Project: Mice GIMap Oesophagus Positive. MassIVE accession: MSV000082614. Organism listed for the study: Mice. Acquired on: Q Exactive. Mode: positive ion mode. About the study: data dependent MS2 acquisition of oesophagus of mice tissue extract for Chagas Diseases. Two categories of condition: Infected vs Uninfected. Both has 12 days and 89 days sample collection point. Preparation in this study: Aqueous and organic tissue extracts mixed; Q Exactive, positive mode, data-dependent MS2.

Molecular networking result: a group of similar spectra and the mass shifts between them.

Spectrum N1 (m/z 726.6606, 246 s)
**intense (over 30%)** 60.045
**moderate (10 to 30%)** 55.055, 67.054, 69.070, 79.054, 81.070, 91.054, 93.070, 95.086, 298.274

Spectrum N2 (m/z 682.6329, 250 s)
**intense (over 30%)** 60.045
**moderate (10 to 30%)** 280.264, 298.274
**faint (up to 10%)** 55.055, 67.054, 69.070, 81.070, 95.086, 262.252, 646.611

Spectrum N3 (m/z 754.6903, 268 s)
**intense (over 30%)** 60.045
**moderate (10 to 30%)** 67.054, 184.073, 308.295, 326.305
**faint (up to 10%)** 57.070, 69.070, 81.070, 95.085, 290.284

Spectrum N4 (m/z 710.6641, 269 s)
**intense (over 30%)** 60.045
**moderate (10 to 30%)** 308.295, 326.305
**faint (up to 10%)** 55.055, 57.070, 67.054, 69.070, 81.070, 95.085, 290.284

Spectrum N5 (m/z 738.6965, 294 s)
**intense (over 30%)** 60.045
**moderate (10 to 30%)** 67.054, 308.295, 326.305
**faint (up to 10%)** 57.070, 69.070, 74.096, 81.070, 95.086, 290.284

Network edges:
N2 to N4: +28.031, +C2H4
N4 to N3: +44.026, +C2H4O
N4 to N5: +28.032, +C2H4
N4 to N1: +15.996, +O

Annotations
N2: C42H84NO5+; most likely C42H83NO5 as [M+H]+. No structure assigned. Likely class: Sphingolipids.
N4: The ion is C44H88NO5+. Likely class: Sphingolipids.
N3: The ion is best explained as C46H92NO6+.
N5: Peaks explained: 326.305 C20H40NO2+, 308.295 C20H38NO+, 67.054 C5H7+, 60.045 C2H6NO+. The ion is C46H92NO5+. Likely class: Sphingolipids. Estimated probability 0.93.
N1: Ion formula probably C44H88NO6+. This ion alone may not settle the call.
